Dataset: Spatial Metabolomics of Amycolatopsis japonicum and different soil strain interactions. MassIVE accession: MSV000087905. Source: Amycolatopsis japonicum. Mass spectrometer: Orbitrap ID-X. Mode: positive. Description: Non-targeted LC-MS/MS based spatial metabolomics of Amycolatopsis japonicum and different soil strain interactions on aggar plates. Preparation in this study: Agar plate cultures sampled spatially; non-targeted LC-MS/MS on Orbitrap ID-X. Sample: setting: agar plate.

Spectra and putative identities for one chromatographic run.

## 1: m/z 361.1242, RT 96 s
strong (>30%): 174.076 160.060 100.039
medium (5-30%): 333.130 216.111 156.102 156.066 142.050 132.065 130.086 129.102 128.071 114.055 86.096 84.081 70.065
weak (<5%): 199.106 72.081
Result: Ion formula C14H21N2O9+; adduct and structure open. Another ion of the same compound would help confirm this.
Fragment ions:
  70.065: C4H8N+
  72.081: C4H10N+
  84.081: C5H10N+
  86.096: C5H12N+
  100.039: C4H6NO2+
  114.055: C5H8NO2+
  128.071: C6H10NO2+
  129.102: C6H13N2O+
  130.086: C6H12NO2+
  132.065: C5H10NO3+
  142.050: C6H8NO3+
  156.066: C7H10NO3+
  156.102: C8H14NO2+
  160.060: C6H10NO4+
  174.076: C7H12NO4+
  333.130: C13H21N2O8+ loss of CO

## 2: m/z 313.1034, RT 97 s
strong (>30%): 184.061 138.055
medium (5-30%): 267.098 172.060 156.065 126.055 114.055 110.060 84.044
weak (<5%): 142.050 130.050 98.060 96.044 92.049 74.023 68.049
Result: Ion formula C13H17N2O7+; adduct and structure open. Class: Carboxylic acids and derivatives.
Fragment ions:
  68.049: C4H6N+
  74.023: C2H4NO2+
  84.044: C4H6NO+
  110.060: C6H8NO+
  114.055: C5H8NO2+
  126.055: C6H8NO2+
  138.055: C7H8NO2+
  156.065: C7H10NO3+
  172.060: C7H10NO4+
  184.061: C8H10NO4+
  267.098: C12H15N2O5+ loss of CH2O2

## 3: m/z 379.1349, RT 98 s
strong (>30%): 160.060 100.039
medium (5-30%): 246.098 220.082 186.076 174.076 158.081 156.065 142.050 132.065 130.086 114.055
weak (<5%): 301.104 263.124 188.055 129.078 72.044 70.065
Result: Likely formula C14H22N2O10 ([M+H]+, ion C14H23N2O10+).
Fragment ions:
  72.044: C3H6NO+
  100.039: C4H6NO2+
  114.055: C5H8NO2+
  130.086: C6H12NO2+
  132.065: C5H10NO3+
  142.050: C6H8NO3+
  156.065: C7H10NO3+
  158.081: C7H12NO3+
  160.060: C6H10NO4+
  174.076: C7H12NO4+
  186.076: C8H12NO4+
  188.055: C7H10NO5+
  220.082: C8H14NO6+
  246.098: C10H16NO6+

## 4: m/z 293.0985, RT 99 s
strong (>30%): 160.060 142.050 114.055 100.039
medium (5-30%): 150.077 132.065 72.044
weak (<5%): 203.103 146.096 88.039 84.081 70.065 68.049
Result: Neutral formula C10H16N2O8 ([M+H]+); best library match EDDS, SMILES O=C(O)CC(NCCNC(CC(=O)O)C(=O)O)C(=O)O.
Fragment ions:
  68.049: C4H6N+
  70.065: C4H8N+
  72.044: C3H6NO+
  88.039: C3H6NO2+
  100.039: C4H6NO2+
  114.055: C5H8NO2+
  132.065: C5H10NO3+
  142.050: C6H8NO3+
  160.060: C6H10NO4+ from *CCNC(CC(=O)O)C(=O)O
  203.103: C8H15N2O4+ loss of C2H2O4

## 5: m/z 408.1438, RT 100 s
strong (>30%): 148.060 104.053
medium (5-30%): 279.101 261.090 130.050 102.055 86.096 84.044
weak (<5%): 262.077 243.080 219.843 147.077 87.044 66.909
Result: Likely formula C15H25N3O8S ([M+H]+, ion C15H26N3O8S+).
Ranked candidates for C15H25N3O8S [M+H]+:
  CSCCC(NC(=O)CCC(N)C(=O)O)C(=O)NC(CCC(=O)O)C(=O)O (in silico) 0.10
  Met-Glu-Glu, CSCCC(N)C(=O)NC(CCC(=O)O)C(=O)NC(CCC(=O)O)C(=O)O 0.04
  not listed 0.86
Fragment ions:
  84.044: C4H6NO+
  86.096: C5H12N+
  87.044: C4H7O2+
  102.055: C4H8NO2+
  104.053: C4H10NS+
  130.050: C5H8NO3+
  148.060: C5H10NO4+
  243.080: C10H15N2O3S+
  261.090: C10H17N2O4S+
  279.101: C10H19N2O5S+

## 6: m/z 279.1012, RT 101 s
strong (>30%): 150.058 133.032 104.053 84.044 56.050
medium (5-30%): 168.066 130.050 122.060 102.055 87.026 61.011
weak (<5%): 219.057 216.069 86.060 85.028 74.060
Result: Putatively gamma-Glutamylmethionine (C10H18N2O5S, [M+H]+): C(CC(NC(=O)CCC(N)C(=O)O)C(=O)O)SC Possibly an in-source product of 5.
Fragment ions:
  56.050: C3H6N+
  61.011: C2H5S+
  84.044: C4H6NO+
  87.026: C4H7S+
  102.055: C4H8NO2+ from *CCC(N)C(=O)O
  104.053: C4H10NS+
  122.060: C7H8NO+
  130.050: C5H8NO3+ from *C(=O)CCC(N)C(=O)O
  133.032: C5H9O2S+ from *C(CCSC)C(=O)O
  150.058: C5H12NO2S+ from *NC(CCSC)C(=O)O
  168.066: C8H10NO3+

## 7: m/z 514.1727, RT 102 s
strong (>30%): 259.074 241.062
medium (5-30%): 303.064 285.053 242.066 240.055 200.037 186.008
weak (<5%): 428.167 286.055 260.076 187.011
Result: Unassigned.

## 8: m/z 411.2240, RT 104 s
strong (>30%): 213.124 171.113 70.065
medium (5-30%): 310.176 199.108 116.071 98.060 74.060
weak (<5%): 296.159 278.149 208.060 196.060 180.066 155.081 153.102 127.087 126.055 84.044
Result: Likely formula C19H30N4O6 ([M+H]+, ion C19H31N4O6+). Class: Polypeptides.
Ranked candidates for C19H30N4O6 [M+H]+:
  CC(O)C(N)C(=O)N1CCCC1C(=O)N1CCCC1C(=O)N1CCCC1C(=O)O (in silico) 0.22
  not listed 0.78
Fragment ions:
  70.065: C4H8N+
  74.060: C3H8NO+
  84.044: C4H6NO+
  98.060: C5H8NO+
  116.071: C5H10NO2+
  126.055: C6H8NO2+
  171.113: C8H15N2O2+
  196.060: C9H10NO4+
  199.108: C9H15N2O3+
  213.124: C10H17N2O3+
  296.159: C14H22N3O4+
  310.176: C15H24N3O4+

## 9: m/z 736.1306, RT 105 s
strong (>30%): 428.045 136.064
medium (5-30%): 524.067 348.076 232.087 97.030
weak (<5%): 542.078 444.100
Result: Unassigned.

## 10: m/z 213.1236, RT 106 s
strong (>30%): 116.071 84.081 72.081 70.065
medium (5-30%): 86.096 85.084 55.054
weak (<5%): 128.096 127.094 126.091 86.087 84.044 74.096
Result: Ion formula C10H17N2O3+; adduct and structure open.
Fragment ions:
  55.054: C4H7+
  70.065: C4H8N+
  72.081: C4H10N+
  84.044: C4H6NO+
  84.081: C5H10N+
  86.096: C5H12N+
  116.071: C5H10NO2+ loss of C5H7NO
  126.091: C7H12NO+ loss of C3H5NO2

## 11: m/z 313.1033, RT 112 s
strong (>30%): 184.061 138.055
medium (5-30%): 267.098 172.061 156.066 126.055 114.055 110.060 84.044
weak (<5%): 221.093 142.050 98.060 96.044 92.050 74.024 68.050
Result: Ion formula C13H17N2O7+; adduct and structure open. Class: Carboxylic acids and derivatives.
Fragment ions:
  74.024: C2H4NO2+
  84.044: C4H6NO+
  110.060: C6H8NO+
  114.055: C5H8NO2+
  126.055: C6H8NO2+
  138.055: C7H8NO2+
  156.066: C7H10NO3+
  172.061: C7H10NO4+
  184.061: C8H10NO4+
  267.098: C12H15N2O5+ loss of CH2O2

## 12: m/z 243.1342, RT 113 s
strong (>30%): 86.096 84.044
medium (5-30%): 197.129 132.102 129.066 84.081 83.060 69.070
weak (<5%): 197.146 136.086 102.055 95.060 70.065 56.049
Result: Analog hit: Pro-ile | CCC(C)C(NC(=O)C1CCCN1)C(=O)O | [M+H]+ | delta +13.9793 | +O -H2. Likely C11H18N2O4, observed as [M+H]+. Treat the relationship as a lead only.
Fragment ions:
  69.070: C5H9+
  70.065: C4H8N+
  84.044: C4H6NO+
  84.081: C5H10N+
  86.096: C5H12N+
  132.102: C6H14NO2+
  197.129: C10H17N2O2+ loss of CH2O2

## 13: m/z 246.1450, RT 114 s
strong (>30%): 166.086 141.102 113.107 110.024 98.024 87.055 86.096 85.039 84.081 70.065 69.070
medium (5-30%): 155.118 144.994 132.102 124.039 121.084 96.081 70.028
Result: Likely formula C10H19N3O4 ([M+H]+, ion C10H20N3O4+). Class: Carboxylic acids and derivatives.
Fragment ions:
  69.070: C5H9+
  70.028: C3H4NO+
  70.065: C4H8N+
  84.081: C5H10N+
  85.039: C3H5N2O+
  86.096: C5H12N+
  87.055: C3H7N2O+
  96.081: C6H10N+
  98.024: C4H4NO2+
  110.024: C5H4NO2+
  113.107: C6H13N2+
  124.039: C6H6NO2+
  132.102: C6H14NO2+
  141.102: C7H13N2O+
  155.118: C8H15N2O+ loss of C2H5NO3
  166.086: C9H12NO2+ loss of CH8N2O2

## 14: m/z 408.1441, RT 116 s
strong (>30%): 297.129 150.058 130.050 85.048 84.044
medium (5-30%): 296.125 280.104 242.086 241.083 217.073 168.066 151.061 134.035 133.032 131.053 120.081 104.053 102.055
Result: Likely formula C15H25N3O8S ([M+H]+, ion C15H26N3O8S+).
Ranked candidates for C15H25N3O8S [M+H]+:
  gamma-Glutamyl-gamma-glutamyl-methionine, CSCCC(NC(=O)CCC(NC(=O)CCC(N)C(=O)O)C(=O)O)C(=O)O 0.18
  CSCCC(NC(=O)CCC(NC(=O)C(N)CCC(=O)O)C(=O)O)C(=O)O (in silico) 0.05
  CSCCC(NC(=O)C(CCC(=O)O)NC(=O)CCC(N)C(=O)O)C(=O)O (in silico) 0.05
  not listed 0.72
Fragment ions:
  84.044: C4H6NO+
  102.055: C4H8NO2+
  104.053: C4H10NS+
  120.081: C8H10N+
  130.050: C5H8NO3+
  131.053: C6H11OS+
  133.032: C5H9O2S+
  134.035: C6H4N3O+
  150.058: C5H12NO2S+
  168.066: C8H10NO3+
  217.073: C12H11NO3+•
  241.083: C10H13N2O5+
  242.086: C7H16NO8+
  280.104: C13H16N2O5+•
  297.129: C10H21N2O8+

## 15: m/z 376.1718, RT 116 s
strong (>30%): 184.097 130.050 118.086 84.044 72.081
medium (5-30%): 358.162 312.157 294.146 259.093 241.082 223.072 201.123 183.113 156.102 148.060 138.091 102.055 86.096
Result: Likely formula C15H25N3O8 ([M+H]+, ion C15H26N3O8+).
Ranked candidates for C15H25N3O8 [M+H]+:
  Glu-Glu-Val, CC(C)C(NC(=O)C(CCC(=O)O)NC(=O)C(N)CCC(=O)O)C(=O)O 0.06
  CC(C)C(NC(=O)CCC(N)C(=O)NC(CCC(=O)O)C(=O)O)C(=O)O (in silico) 0.05
  not listed 0.89
Fragment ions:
  72.081: C4H10N+
  84.044: C4H6NO+
  86.096: C5H12N+
  102.055: C4H8NO2+
  118.086: C5H12NO2+
  130.050: C5H8NO3+
  138.091: C8H12NO+
  148.060: C5H10NO4+
  156.102: C8H14NO2+
  183.113: C9H15N2O2+
  184.097: C9H14NO3+
  201.123: C9H17N2O3+
  241.082: C10H13N2O5+
  259.093: C10H15N2O6+

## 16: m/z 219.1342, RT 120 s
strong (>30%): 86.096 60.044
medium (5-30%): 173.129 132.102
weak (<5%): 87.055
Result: Level 2: Serylleucine | C9H18N2O4 | [M+H]+ | CC(C)CC(NC(=O)C(N)CO)C(=O)O No standard was run, so an isomer is possible.
Fragment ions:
  60.044: C2H6NO+
  86.096: C5H12N+
  87.055: C3H7N2O+
  132.102: C6H14NO2+ loss of C3H5NO2
  173.129: C8H17N2O2+ loss of CH2O2

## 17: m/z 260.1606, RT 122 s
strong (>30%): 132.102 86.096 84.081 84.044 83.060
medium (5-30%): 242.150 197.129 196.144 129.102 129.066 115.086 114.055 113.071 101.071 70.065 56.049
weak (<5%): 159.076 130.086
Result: Likely formula C11H21N3O4 ([M+H]+, ion C11H22N3O4+).
Fragment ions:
  56.049: C3H6N+
  70.065: C4H8N+
  83.060: C4H7N2+
  84.044: C4H6NO+
  84.081: C5H10N+
  86.096: C5H12N+
  101.071: C4H9N2O+
  113.071: C5H9N2O+
  114.055: C5H8NO2+
  115.086: C5H11N2O+
  129.066: C5H9N2O2+
  129.102: C6H13N2O+
  130.086: C6H12NO2+
  132.102: C6H14NO2+
  159.076: C6H11N2O3+
  196.144: C10H18N3O+ loss of CH2O2 + H2O
  197.129: C10H17N2O2+ loss of CH5NO2
  242.150: C11H20N3O3+ loss of H2O

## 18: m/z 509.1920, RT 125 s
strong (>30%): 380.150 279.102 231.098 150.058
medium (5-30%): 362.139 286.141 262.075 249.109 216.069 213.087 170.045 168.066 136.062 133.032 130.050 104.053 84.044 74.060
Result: Likely formula C19H32N4O10S ([M+H]+, ion C19H33N4O10S+). Class: Carboxylic acids and derivatives.
Fragment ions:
  74.060: C3H8NO+
  84.044: C4H6NO+
  104.053: C4H10NS+
  130.050: C5H8NO3+
  133.032: C5H9O2S+
  150.058: C5H12NO2S+
  168.066: C8H10NO3+
  170.045: C7H8NO4+
  213.087: C9H13N2O4+
  216.069: C9H14NO3S+
  249.109: C9H17N2O6+
  262.075: C10H16NO5S+

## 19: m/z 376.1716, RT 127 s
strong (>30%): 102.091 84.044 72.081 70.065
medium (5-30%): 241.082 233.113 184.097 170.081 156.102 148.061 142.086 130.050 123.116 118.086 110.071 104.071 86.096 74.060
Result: Ion formula C15H26N3O8+; adduct and structure open.
Fragment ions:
  70.065: C4H8N+
  72.081: C4H10N+
  74.060: C3H8NO+
  84.044: C4H6NO+
  86.096: C5H12N+
  102.091: C5H12NO+
  104.071: C4H10NO2+
  110.071: C5H8N3+
  118.086: C5H12NO2+
  123.116: C9H15+
  130.050: C5H8NO3+
  142.086: C7H12NO2+
  148.061: C5H10NO4+
  156.102: C8H14NO2+
  170.081: C8H12NO3+
  184.097: C9H14NO3+
  233.113: C9H17N2O5+
  241.082: C10H13N2O5+

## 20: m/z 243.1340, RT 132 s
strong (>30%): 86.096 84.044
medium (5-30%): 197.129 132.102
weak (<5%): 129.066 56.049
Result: Ion formula C11H19N2O4+; adduct and structure open. Class: Carboxylic acids and derivatives.
Fragment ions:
  84.044: C4H6NO+
  86.096: C5H12N+
  132.102: C6H14NO2+
  197.129: C10H17N2O2+ loss of CH2O2
